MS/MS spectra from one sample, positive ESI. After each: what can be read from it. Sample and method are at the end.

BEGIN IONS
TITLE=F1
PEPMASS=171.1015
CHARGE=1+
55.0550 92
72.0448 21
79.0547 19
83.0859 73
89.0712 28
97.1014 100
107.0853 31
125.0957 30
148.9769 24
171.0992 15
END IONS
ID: Composition C9H15O3+; not identified further. Likely class: Lactones. RT 106 s.

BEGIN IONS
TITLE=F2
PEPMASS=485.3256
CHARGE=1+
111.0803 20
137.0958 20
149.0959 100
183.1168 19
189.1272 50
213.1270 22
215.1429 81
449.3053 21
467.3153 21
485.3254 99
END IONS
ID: Composition C30H45O5+; not identified further. RT 225 s.

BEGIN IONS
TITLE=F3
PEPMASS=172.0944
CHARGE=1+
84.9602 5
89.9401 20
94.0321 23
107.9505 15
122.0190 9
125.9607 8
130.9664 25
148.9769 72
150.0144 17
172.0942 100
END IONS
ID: Unknown. RT 164 s.

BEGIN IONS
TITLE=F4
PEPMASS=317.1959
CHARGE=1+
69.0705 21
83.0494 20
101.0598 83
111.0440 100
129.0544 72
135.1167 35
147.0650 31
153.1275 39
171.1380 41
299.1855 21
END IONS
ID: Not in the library, but it fragments like 3-hydroxydecanoyl glutamic acid (CCCCCCCC(O)CC(=O)NC(CCC(=O)O)C(=O)O) offset by -0.9952 = +CH -N. That gives C16H28O6 ([M+H]+). Treat the relationship as a lead only. RT 188 s.

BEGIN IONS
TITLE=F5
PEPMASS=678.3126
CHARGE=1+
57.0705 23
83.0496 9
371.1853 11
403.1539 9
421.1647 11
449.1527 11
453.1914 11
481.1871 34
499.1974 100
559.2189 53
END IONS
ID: Ion C34H48NO13+, likely [M+NH4]+ of C34H44O13; structure open. RT 209 s.

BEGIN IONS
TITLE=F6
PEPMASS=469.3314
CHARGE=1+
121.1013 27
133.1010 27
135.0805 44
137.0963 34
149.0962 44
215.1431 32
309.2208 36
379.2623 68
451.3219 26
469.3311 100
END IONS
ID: Composition C30H45O4+; not identified further. RT 249 s.

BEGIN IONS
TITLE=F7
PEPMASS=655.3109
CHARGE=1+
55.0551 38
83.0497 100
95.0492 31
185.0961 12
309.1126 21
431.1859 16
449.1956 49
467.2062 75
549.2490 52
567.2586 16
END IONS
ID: Ion C36H47O11+, likely [M+H]+ of C36H46O11; structure open. Likely class: Prenol lipids. RT 253 s.

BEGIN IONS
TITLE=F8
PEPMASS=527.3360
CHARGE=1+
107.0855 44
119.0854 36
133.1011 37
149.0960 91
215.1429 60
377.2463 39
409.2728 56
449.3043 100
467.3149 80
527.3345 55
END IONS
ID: Composition C32H47O6+; not identified further. RT 225 s.

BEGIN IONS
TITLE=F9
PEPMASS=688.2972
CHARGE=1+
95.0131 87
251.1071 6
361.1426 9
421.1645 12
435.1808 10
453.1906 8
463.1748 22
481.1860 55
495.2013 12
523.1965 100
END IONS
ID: Ion C35H46NO13+, likely [M+NH4]+ of C35H42O13; structure open. RT 235 s.

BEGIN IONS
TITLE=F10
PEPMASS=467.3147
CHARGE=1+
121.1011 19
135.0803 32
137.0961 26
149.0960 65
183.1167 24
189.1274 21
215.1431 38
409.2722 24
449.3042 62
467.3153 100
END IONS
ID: Composition C30H43O4+; not identified further. RT 226 s.

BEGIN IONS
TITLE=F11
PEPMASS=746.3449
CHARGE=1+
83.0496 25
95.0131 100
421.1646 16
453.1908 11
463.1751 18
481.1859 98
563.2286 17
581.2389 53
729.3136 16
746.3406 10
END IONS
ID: Ion C38H52NO14+, likely [M+NH4]+ of C38H48O14; structure open. RT 239 s.

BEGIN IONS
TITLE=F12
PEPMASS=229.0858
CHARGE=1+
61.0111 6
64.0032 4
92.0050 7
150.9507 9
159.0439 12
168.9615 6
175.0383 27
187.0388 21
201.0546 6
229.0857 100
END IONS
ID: Composition C14H13O3+; not identified further. Likely class: Coumarins and derivatives. RT 64 s.
Possible structures for C14H14O4 [M+H-H2O]+ (probability): 30% Aegelinol, CC1(C)Oc2cc3oc(=O)ccc3cc2CC1O | 12% CC1(C)Oc2ccc3ccc(=O)oc3c2CC1O | 58% something else

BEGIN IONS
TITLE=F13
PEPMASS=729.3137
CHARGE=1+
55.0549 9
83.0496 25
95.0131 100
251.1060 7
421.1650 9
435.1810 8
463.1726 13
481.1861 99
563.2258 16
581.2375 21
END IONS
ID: Composition C38H49O14+; not identified further. This ion alone may not settle the call. RT 240 s.

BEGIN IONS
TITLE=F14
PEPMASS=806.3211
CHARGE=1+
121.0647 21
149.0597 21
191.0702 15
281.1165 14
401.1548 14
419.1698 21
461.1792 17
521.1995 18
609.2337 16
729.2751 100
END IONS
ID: Ion C39H52NO17+, likely [M+NH4]+ of C39H48O17; structure open. RT 229 s.

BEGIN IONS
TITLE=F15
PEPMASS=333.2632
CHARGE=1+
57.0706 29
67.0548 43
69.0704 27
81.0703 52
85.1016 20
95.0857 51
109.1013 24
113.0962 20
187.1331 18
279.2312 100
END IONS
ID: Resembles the [M+H]+ spectrum of FA 18:1;O2 (m/z 315.2530); the precursor differs by +H2O. That gives C18H37O5+. The link is tentative. RT 203 s.

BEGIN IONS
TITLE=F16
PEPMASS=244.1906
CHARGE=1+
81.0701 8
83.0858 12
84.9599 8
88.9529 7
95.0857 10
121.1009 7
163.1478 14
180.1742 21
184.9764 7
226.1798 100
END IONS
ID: Ion C13H26NO3+, likely [M+H]+ of C13H25NO3; structure open. RT 159 s.
Possible structures for C13H25NO3 [M+H]+ (probability): 21% 13-amino-13-oxotridecanoic acid, NC(=O)CCCCCCCCCCCC(=O)O (in silico) | 79% something else

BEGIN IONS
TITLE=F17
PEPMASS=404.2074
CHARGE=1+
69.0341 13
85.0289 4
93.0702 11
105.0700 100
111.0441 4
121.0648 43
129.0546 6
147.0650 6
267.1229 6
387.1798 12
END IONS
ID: Ion C22H30NO6+, likely [M+NH4]+ of C22H26O6; structure open. RT 202 s.
Possible structures for C22H26O6 [M+NH4]+ (probability): 47% Cc1ccc(C2OC3COC(c4ccc(C)cc4)OC3C(C(O)CO)O2)cc1 | 9% Cc1ccc(C2OCC(C(O)C(O)C3COC(c4ccc(C)cc4)O3)O2)cc1 | 4% Cc1ccccc1C1OC2COC(c3ccccc3C)OC2C(C(O)CO)O1 | 3% Cc1ccc(C2OCC(C3OC(c4ccc(C)cc4)OC3C(O)CO)O2)cc1 | 37% something else

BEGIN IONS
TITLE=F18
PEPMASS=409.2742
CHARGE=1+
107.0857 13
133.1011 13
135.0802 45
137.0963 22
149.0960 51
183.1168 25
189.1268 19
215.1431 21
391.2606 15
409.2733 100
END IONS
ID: Precursor ion composition C27H37O3+; no structure assigned. RT 224 s.

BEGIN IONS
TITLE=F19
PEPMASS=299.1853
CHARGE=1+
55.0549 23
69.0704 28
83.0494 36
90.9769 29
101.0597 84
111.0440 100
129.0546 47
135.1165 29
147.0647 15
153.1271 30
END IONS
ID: Composition C16H27O5+; not identified further. RT 189 s.

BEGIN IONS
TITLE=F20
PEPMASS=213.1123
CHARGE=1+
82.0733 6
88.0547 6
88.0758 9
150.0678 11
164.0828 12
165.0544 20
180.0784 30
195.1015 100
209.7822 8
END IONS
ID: Ion C11H17O4+, likely [M+H]+ of C11H16O4; structure open. RT 98 s.

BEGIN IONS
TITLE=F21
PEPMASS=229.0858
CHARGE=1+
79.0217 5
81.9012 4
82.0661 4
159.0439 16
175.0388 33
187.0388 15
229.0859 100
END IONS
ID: Composition C14H13O3+; not identified further. Likely class: Coumarins and derivatives. RT 99 s.
Possible structures (probability): 10% CC1(C)Oc2ccc3ccc(=O)oc3c2CC1O as [M+H-H2O]+ | 5% Seselin, CC1(C)C=Cc2c(ccc3ccc(=O)oc23)O1 as [M+H]+ | 4% angenomalin, C=C(C)C1Cc2c(ccc3ccc(=O)oc23)O1 as [M+H]+ | 81% something else

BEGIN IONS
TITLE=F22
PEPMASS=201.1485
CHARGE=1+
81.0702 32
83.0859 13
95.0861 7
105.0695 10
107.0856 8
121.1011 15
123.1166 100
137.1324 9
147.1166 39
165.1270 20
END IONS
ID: Ion C11H21O3+, likely [M+H]+ of C11H20O3; structure open. RT 122 s.

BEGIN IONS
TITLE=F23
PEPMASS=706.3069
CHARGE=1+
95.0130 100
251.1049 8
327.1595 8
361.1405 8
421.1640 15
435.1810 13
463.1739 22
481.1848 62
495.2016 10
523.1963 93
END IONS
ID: Ion C35H48NO14+, likely [M+NH4]+ of C35H44O14; structure open. RT 190 s.

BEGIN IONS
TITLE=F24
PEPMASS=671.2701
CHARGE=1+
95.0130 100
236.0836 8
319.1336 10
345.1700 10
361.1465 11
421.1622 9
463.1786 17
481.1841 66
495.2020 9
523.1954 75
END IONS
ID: Composition C35H43O13+; not identified further. RT 188 s.

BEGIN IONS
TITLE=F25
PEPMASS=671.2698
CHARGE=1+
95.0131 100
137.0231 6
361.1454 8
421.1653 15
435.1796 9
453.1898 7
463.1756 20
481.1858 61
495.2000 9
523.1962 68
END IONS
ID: Composition C35H43O13+; not identified further. RT 236 s.

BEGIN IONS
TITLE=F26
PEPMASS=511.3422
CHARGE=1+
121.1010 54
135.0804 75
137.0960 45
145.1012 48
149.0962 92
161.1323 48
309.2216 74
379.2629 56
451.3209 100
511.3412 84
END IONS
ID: Composition C32H47O5+; not identified further. Likely class: Prenol lipids. RT 254 s.

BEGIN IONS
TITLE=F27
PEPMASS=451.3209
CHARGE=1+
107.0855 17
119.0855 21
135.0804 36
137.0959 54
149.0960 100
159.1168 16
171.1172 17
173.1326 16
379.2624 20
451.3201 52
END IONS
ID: Composition C30H43O3+; not identified further. Possibly an in-source product of F26. RT 254 s.

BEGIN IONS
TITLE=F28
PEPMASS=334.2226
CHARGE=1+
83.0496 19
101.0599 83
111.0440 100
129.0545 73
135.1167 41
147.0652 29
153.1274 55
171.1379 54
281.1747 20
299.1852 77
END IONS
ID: Ion C16H32NO6+, likely [M+NH4]+ of C16H28O6; structure open. RT 189 s.
Possible structures for C16H28O6 [M+NH4]+ (probability): 17% O=C(O)CCCCCCCCCOC(=O)CCCCC(=O)O (in silico) | 83% something else

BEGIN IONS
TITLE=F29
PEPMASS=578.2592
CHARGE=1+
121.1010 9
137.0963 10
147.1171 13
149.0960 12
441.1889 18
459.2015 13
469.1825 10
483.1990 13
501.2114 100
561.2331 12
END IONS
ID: Ion C29H40NO11+, likely [M+NH4]+ of C29H36O11; structure open. RT 203 s.

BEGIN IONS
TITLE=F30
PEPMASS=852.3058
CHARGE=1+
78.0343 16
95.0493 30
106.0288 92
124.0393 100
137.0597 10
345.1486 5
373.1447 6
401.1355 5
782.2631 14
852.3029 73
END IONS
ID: Unassigned. RT 244 s.

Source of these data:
Acquired on: LTQ Orbitrap
Preparation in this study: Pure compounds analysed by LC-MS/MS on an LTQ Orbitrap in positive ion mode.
Sample: material: pure plant-isolated natural compound; run type: standard; method: LTQ Orbitrap, positive mode
Data set: MSMS-Chooser-[PF078-Stds-01]
Repository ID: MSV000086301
